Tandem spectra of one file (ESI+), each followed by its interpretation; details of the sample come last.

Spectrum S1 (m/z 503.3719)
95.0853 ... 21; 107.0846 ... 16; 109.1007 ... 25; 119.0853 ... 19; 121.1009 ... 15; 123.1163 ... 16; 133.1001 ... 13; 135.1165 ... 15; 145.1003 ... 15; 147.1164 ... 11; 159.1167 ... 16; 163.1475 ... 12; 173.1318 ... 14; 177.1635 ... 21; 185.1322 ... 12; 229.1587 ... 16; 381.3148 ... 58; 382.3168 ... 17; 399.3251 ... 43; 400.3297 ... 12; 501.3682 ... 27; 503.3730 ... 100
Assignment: Composition C31H51O5+; not identified further. (p = 0.99). Retention 10.3 min.
Fragment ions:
  95.0853 C7H11+
  107.0846 C8H11+
  109.1007 C8H13+
  119.0853 C9H11+
  133.1001 C10H13+
  145.1003 C11H13+
  147.1164 C11H15+
  159.1167 C12H15+
  163.1475 C12H19+
  173.1318 C13H17+
  177.1635 C13H21+
  185.1322 C14H17+
  229.1587 C16H21O+
  381.3148 C27H41O+
  399.3251 C27H43O2+

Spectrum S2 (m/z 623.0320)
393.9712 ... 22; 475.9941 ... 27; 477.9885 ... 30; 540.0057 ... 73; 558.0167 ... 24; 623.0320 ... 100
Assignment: Unknown. Retention 6.3 min.

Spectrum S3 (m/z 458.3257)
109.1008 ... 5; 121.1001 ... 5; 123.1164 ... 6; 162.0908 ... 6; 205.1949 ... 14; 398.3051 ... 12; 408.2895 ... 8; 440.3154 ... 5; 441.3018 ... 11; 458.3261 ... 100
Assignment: Composition C28H44NO4+; not identified further. (p = 0.98). Retention 9.3 min.
Fragment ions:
  109.1008 C8H13+
  162.0908 C10H12NO+
  398.3051 C26H40NO2+ loss of C2H4O2
  408.2895 C27H38NO2+ loss of CH6O2
  440.3154 C28H42NO3+ loss of H2O
  441.3018 C28H41O4+ loss of NH3
  458.3261 C28H44NO4+ (precursor)

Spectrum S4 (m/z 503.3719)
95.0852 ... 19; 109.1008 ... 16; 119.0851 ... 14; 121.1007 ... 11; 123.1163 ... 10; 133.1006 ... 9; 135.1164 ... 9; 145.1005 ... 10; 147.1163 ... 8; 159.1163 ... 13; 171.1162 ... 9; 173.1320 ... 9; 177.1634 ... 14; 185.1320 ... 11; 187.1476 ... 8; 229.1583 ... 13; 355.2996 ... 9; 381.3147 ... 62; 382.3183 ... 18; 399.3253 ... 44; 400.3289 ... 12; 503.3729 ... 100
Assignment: Composition C31H51O5+; not identified further. (p = 0.99). Retention 10.4 min.
Fragment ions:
  95.0852 C7H11+
  109.1008 C8H13+
  119.0851 C9H11+
  133.1006 C10H13+
  145.1005 C11H13+
  147.1163 C11H15+
  159.1163 C12H15+
  171.1162 C13H15+
  173.1320 C13H17+
  177.1634 C13H21+
  185.1320 C14H17+
  187.1476 C14H19+
  229.1583 C16H21O+
  355.2996 C25H39O+
  381.3147 C27H41O+
  399.3253 C27H43O2+
  503.3729 C31H51O5+ (precursor)

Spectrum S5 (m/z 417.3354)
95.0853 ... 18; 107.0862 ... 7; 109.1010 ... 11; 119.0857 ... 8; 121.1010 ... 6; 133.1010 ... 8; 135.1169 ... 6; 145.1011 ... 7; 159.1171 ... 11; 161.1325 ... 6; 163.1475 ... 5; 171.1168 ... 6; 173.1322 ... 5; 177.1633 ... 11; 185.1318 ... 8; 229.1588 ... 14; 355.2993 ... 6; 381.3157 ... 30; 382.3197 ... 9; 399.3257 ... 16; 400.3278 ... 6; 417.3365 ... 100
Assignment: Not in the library, but it fragments like 9-acetyl-17-hydroxy-10,14-dimethyl-20-oxahexacyclo[11.9.0.0<2,10>.0<4,9>.0<14, 19>.0<19,21>]docosane (CC(=O)C12CCCCC1CC1C3CC4OC45CC(O)CCC5(C)C3CCC12C) offset by +30.0470 = +C2H6. 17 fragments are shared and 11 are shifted. That gives C27H44O3 ([M+H]+). The formula is firmer than the structure. Retention 9.8 min.
Fragment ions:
  95.0853 C7H11+
  107.0862 C8H11+
  109.1010 C8H13+
  119.0857 C9H11+
  133.1010 C10H13+
  145.1011 C11H13+
  159.1171 C12H15+
  161.1325 C12H17+
  163.1475 C12H19+
  171.1168 C13H15+
  173.1322 C13H17+
  177.1633 C13H21+
  185.1318 C14H17+
  355.2993 C25H39O+ loss of C2H6O2
  381.3157 C27H41O+ loss of 2 H2O
  399.3257 C27H43O2+ loss of H2O
  417.3365 C27H45O3+ (precursor)

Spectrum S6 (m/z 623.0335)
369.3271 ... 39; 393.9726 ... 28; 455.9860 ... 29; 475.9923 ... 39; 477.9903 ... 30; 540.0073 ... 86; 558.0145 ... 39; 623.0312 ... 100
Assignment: Unassigned. Retention 6.8 min.

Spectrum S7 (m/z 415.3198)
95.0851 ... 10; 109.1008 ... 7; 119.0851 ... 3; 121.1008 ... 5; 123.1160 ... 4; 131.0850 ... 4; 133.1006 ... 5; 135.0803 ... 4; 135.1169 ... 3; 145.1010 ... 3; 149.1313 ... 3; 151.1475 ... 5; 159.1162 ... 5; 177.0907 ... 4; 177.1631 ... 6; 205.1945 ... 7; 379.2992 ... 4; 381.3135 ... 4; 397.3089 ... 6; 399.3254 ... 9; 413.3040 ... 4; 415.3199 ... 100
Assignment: Composition C27H43O3+; not identified further. (p = 1.00). Retention 10.1 min.
Fragment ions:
  95.0851 C7H11+
  109.1008 C8H13+
  119.0851 C9H11+
  131.0850 C10H11+
  133.1006 C10H13+
  135.0803 C9H11O+
  145.1010 C11H13+
  149.1313 C11H17+
  159.1162 C12H15+
  177.0907 C11H13O2+
  177.1631 C13H21+
  379.2992 C27H39O+ loss of 2 H2O
  397.3089 C27H41O2+ loss of H2O
  415.3199 C27H43O3+ (precursor)

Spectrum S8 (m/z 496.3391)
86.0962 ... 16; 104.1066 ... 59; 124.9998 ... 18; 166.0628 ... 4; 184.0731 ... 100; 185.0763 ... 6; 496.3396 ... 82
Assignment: Level 3: LPC 16:0 | C24H50NO7P | [M+H]+. Retention 9.8 min.
Fragment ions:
  86.0962 C5H12N+
  104.1066 C5H14NO+
  124.9998 C2H6O4P+
  166.0628 C5H13NO3P+
  184.0731 C5H15NO4P+
  496.3396 C24H51NO7P+ (precursor)

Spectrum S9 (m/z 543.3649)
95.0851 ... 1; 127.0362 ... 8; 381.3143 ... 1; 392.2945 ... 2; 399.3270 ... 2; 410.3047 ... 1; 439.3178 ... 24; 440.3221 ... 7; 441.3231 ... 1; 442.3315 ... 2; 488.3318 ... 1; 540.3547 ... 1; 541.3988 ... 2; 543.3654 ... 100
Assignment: C31H52NaO6+; most likely C31H52O6 as [M+Na]+. No structure assigned. (p = 0.93). Retention 10.4 min.
Fragment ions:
  95.0851 C7H11+
  127.0362 C4H8NaO3+
  399.3270 C27H43O2+
  543.3654 C31H52NaO6+ (precursor)

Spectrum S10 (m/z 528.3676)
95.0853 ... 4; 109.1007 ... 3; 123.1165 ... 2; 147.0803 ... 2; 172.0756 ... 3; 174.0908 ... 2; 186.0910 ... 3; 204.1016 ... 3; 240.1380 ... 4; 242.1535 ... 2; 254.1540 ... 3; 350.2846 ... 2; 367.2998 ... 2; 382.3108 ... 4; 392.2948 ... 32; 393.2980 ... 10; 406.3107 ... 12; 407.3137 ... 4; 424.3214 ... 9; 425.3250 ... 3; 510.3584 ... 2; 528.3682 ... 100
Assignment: C32H50NO5+; most likely C32H49NO5 as [M+H]+. No structure assigned. (p = 0.92). Retention 9.4 min.
Fragment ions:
  95.0853 C7H11+
  109.1007 C8H13+
  147.0803 C10H11O+
  172.0756 C11H10NO+
  174.0908 C11H12NO+
  186.0910 C12H12NO+
  204.1016 C12H14NO2+
  240.1380 C16H18NO+
  242.1535 C16H20NO+
  254.1540 C17H20NO+
  350.2846 C25H36N+
  367.2998 C26H39O+
  382.3108 C26H40NO+
  392.2948 C27H38NO+
  406.3107 C28H40NO+
  424.3214 C28H42NO2+
  510.3584 C32H48NO4+ loss of H2O
  528.3682 C32H50NO5+ (precursor)

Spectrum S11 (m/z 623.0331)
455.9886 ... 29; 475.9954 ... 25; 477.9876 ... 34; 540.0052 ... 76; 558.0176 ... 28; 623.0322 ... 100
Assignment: No annotation. Retention 5.7 min.

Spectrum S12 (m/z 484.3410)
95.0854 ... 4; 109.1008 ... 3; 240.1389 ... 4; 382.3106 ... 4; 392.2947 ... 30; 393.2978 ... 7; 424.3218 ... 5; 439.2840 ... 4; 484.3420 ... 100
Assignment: C30H46NO4+; most likely C30H45NO4 as [M+H]+. No structure assigned. (p = 0.94). Retention 10.1 min.
Fragment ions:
  95.0854 C7H11+
  109.1008 C8H13+
  240.1389 C16H18NO+
  382.3106 C26H40NO+
  392.2947 C27H38NO+ loss of C3H8O3
  424.3218 C28H42NO2+ loss of C2H4O2
  439.2840 C28H39O4+ loss of C2H7N
  484.3420 C30H46NO4+ (precursor)

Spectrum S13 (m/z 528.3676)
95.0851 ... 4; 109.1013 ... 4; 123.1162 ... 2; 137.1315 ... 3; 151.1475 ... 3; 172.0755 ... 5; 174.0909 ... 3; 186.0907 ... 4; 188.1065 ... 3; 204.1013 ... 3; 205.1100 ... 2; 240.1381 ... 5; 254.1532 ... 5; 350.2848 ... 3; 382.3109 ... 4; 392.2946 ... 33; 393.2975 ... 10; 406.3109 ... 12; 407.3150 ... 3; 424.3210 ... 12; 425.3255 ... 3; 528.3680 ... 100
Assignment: C32H50NO5+; most likely C32H49NO5 as [M+H]+. No structure assigned. (p = 0.93). Retention 9.4 min.
Fragment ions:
  95.0851 C7H11+
  109.1013 C8H13+
  172.0755 C11H10NO+
  174.0909 C11H12NO+
  186.0907 C12H12NO+
  188.1065 C12H14NO+
  204.1013 C12H14NO2+
  240.1381 C16H18NO+
  254.1532 C17H20NO+
  350.2848 C25H36N+
  382.3109 C26H40NO+
  392.2946 C27H38NO+
  406.3109 C28H40NO+
  424.3210 C28H42NO2+
  528.3680 C32H50NO5+ (precursor)

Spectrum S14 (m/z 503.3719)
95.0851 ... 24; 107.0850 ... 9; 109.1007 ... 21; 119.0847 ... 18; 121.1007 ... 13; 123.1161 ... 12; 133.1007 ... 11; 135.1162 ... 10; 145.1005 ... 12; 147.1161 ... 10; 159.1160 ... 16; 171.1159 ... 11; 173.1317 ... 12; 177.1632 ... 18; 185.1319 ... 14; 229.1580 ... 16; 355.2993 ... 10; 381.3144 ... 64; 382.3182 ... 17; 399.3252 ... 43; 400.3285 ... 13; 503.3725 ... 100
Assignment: Composition C31H51O5+; not identified further. (p = 0.99). Retention 10.3 min.
Fragment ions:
  95.0851 C7H11+
  107.0850 C8H11+
  109.1007 C8H13+
  119.0847 C9H11+
  133.1007 C10H13+
  145.1005 C11H13+
  147.1161 C11H15+
  159.1160 C12H15+
  171.1159 C13H15+
  173.1317 C13H17+
  177.1632 C13H21+
  185.1319 C14H17+
  229.1580 C16H21O+
  355.2993 C25H39O+
  381.3144 C27H41O+
  399.3252 C27H43O2+

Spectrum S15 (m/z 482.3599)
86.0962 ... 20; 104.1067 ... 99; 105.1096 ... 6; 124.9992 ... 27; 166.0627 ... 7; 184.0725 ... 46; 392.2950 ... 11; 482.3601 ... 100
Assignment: Lipid LPC O-16:0 (C24H52NO6P, [M+H]+), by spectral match. Class: ether lysophosphatidylcholine. Retention 10.2 min.
Fragment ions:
  86.0962 C5H12N+
  104.1067 C5H14NO+
  124.9992 C2H6O4P+
  166.0627 C5H13NO3P+
  184.0725 C5H15NO4P+
  482.3601 C24H53NO6P+ (precursor)

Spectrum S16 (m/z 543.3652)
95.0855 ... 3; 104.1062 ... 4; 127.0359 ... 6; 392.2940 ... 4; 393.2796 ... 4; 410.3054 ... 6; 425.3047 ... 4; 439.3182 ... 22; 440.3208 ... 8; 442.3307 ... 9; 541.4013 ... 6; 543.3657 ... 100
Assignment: C31H52NaO6+; most likely C31H52O6 as [M+Na]+. No structure assigned. (p = 0.94). Retention 10.3 min.
Fragment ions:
  95.0855 C7H11+
  127.0359 C4H8NaO3+
  543.3657 C31H52NaO6+ (precursor)

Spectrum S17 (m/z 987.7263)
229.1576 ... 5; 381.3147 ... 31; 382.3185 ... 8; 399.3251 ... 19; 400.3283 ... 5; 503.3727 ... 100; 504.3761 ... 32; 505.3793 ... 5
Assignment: Not annotated. Retention 10.4 min.

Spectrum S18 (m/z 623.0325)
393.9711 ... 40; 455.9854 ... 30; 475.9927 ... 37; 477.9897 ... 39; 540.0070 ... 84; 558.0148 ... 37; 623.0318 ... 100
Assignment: No annotation. Retention 6.8 min.

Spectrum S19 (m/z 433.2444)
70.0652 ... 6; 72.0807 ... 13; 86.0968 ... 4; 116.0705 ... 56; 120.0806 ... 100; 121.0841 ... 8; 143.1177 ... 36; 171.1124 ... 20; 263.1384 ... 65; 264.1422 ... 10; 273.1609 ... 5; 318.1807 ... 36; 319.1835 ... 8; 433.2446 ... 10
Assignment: C22H33N4O5+; most likely C22H32N4O5 as [M+H]+. No structure assigned. Class: Polypeptides. (p = 0.98). Retention 5.2 min.
Chance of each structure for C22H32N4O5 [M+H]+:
  CC(N)C(=O)NC(C(=O)NC(Cc1ccccc1)C(=O)N1CCCC1C(=O)O)C(C)C (in silico), p=0.14
  none of these, p=0.86
Fragment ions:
  70.0652 C4H8N+
  72.0807 C4H10N+
  86.0968 C5H12N+
  116.0705 C5H10NO2+
  120.0806 C8H10N+
  143.1177 C7H15N2O+
  171.1124 C8H15N2O2+
  263.1384 C14H19N2O3+
  318.1807 C17H24N3O3+
  433.2446 C22H33N4O5+ (precursor)

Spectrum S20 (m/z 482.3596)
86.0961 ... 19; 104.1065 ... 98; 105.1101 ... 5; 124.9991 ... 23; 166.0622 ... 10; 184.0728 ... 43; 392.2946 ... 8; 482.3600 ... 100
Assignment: Lipid LPC O-16:0 (C24H52NO6P, [M+H]+), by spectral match. Class: ether lysophosphatidylcholine. Retention 10.2 min.
Fragment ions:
  86.0961 C5H12N+
  104.1065 C5H14NO+
  124.9991 C2H6O4P+
  166.0622 C5H13NO3P+
  184.0728 C5H15NO4P+
  482.3600 C24H53NO6P+ (precursor)

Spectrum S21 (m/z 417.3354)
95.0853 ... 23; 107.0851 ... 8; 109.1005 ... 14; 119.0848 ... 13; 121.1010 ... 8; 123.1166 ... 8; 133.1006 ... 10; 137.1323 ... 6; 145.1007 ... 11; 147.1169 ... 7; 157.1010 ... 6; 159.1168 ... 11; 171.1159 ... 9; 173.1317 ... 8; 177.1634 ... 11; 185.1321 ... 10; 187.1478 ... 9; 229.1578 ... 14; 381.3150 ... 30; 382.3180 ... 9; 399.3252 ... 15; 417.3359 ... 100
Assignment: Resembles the [M+H]+ spectrum of 15-ketocholestane (CC(C)CCCC(C)C1CC(=O)C2C3CCC4CC(O)CCC4(C)C3CCC12C, m/z 403.3571); the precursor differs by +O -H2. 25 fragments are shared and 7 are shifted. That gives C27H44O3 ([M+H]+). The scaffold is a hypothesis. Retention 9.8 min.
Fragment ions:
  95.0853 C7H11+
  107.0851 C8H11+
  109.1005 C8H13+
  119.0848 C9H11+
  133.1006 C10H13+
  145.1007 C11H13+
  147.1169 C11H15+
  159.1168 C12H15+
  171.1159 C13H15+
  173.1317 C13H17+
  185.1321 C14H17+
  187.1478 C14H19+
  229.1578 C16H21O+
  381.3150 C27H41O+ loss of 2 H2O
  399.3252 C27H43O2+ loss of H2O
  417.3359 C27H45O3+ (precursor)

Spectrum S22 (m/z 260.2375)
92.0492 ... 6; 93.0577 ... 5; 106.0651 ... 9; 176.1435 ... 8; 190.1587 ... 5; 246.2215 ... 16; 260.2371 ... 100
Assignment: Composition C18H30N+; not identified further. Class: Pyridines and derivatives. (p = 1.00). Retention 7.9 min.
Fragment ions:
  92.0492 C6H6N+
  106.0651 C7H8N+
  176.1435 C12H18N+ loss of C6H12
  190.1587 C13H20N+ loss of C5H10
  246.2215 C17H28N+ loss of CH2
  260.2371 C18H30N+ (precursor)

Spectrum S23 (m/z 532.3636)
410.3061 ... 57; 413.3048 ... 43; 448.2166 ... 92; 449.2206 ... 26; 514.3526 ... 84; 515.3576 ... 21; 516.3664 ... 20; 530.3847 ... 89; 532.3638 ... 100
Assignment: No annotation. Retention 8.7 min.

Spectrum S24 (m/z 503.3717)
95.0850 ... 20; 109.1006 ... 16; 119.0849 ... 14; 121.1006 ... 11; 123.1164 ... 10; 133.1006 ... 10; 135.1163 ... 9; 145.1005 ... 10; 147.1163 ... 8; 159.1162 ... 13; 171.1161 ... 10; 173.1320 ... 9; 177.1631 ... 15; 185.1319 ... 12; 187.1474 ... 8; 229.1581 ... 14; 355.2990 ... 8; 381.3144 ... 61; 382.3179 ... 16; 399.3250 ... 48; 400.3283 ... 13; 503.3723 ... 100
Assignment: Composition C31H51O5+; not identified further. (p = 0.99). Retention 10.4 min.
Fragment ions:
  95.0850 C7H11+
  109.1006 C8H13+
  119.0849 C9H11+
  133.1006 C10H13+
  145.1005 C11H13+
  147.1163 C11H15+
  159.1162 C12H15+
  171.1161 C13H15+
  173.1320 C13H17+
  177.1631 C13H21+
  185.1319 C14H17+
  187.1474 C14H19+
  229.1581 C16H21O+
  355.2990 C25H39O+
  381.3144 C27H41O+
  399.3250 C27H43O2+
  503.3723 C31H51O5+ (precursor)

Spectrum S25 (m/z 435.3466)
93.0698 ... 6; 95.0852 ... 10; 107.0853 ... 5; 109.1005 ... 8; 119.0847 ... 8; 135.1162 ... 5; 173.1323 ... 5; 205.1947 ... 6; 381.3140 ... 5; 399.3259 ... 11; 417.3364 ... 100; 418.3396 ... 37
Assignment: Composition C27H47O4+; not identified further. (p = 0.99). Retention 10.2 min.
Fragment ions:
  93.0698 C7H9+
  95.0852 C7H11+
  107.0853 C8H11+
  109.1005 C8H13+
  119.0847 C9H11+
  173.1323 C13H17+
  381.3140 C27H41O+ loss of 3 H2O
  399.3259 C27H43O2+ loss of 2 H2O
  417.3364 C27H45O3+ loss of H2O

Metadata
Sample origin: Mycale (sponge)
Preparation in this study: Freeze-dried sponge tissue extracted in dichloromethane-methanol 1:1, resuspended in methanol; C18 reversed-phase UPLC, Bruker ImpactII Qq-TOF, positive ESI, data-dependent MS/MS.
Setting: Solomon Islands
Extract: dichloromethane-methanol (1:1)
Method: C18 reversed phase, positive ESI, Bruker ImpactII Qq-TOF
Material: frozen sponge tissue
Data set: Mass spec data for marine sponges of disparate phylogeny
